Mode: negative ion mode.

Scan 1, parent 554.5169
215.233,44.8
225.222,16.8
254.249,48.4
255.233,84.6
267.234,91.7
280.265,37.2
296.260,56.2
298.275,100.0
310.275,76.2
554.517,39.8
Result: The ion is C34H68NO4-. It comes off at 10.2 min.

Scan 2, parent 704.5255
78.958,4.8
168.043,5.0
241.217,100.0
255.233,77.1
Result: Ion C38H75NO8P-, likely [M-H]- of C38H76NO8P; structure open. It comes off at 10.3 min.
Structure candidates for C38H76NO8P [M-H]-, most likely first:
  PE-NMe2(16:0/15:0), CCCCCCCCCCCCCCCC(=O)OCC(COP(=O)(O)OCCN(C)C)OC(=O)CCCCCCCCCCCCCC, p=13%
  something else, p=87%

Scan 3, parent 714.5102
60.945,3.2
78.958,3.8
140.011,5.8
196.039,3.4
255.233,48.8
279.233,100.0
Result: Fragments are those of a phosphatidylethanolamine. Mass fits PE 16:0_18:2, C39H74NO8P, as [M-H]-. It comes off at 10.3 min.

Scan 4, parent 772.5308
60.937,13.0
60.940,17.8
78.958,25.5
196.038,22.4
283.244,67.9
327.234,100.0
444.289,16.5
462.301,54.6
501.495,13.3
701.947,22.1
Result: Ion C45H75NO7P-, likely [M-H]- of C45H76NO7P; structure open. It comes off at 10.3 min.

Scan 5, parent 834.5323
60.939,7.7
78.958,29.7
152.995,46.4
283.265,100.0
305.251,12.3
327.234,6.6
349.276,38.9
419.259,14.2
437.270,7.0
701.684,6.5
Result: The ion is C46H77NO10P-. It comes off at 10.3 min.

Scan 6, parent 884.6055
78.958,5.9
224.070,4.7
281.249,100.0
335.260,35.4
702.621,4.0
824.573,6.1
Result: The ion is C48H87NO11P-. Another ion of the same compound would help confirm this. It comes off at 10.4 min.

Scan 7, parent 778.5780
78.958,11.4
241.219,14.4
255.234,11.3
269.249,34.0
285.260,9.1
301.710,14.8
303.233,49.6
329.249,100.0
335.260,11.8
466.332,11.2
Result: Ion C45H81NO7P-, likely [M-H]- of C45H82NO7P; structure open. It comes off at 10.4 min.

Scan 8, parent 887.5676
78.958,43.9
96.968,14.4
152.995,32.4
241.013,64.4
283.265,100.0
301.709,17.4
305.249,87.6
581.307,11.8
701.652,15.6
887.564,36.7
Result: [M-H]- of PI 18:0_20:3, C47H85O13P (rule-based lipid annotation). It comes off at 10.4 min.

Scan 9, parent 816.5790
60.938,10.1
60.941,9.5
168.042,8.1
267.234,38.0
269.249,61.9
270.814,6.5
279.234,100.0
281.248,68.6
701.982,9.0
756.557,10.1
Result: Level 3: PC 35:2 | C43H82NO8P | [M+HCOO]-. It comes off at 10.4 min.

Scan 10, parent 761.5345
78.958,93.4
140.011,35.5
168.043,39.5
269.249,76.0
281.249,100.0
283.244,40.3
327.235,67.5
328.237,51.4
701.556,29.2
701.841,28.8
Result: Lipid: PG 17:0_18:1 (C41H79O10P, [M-H]-). It comes off at 10.4 min.

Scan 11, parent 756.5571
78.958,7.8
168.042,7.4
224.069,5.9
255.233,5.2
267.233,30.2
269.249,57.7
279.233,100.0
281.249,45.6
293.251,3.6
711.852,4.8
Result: The ion is C42H79NO8P-. Likely class: Glycerophospholipids. It comes off at 10.4 min.

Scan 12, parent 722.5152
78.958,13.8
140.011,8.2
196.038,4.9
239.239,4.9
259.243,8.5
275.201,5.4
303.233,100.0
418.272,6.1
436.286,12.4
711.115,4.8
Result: Ion C41H73NO7P-, likely [M-H]- of C41H74NO7P; structure open. It comes off at 10.5 min.

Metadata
Organism or sample type: Danio rerio
Acquired on: Thermo Q Exactive HF-X Orbitrap
Study design: Lipidomics of skeletal muscle from zebrafish lacking Tango2, a gene mutated in human episodic rhabdomyolysis, compared with wild-type siblings. The study asks how Tango2 deficiency alters glycerolipid composition at the basal state.
Method: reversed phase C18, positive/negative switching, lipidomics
Time: 4 weeks
Material: muscle
Genotype: wild type
Sample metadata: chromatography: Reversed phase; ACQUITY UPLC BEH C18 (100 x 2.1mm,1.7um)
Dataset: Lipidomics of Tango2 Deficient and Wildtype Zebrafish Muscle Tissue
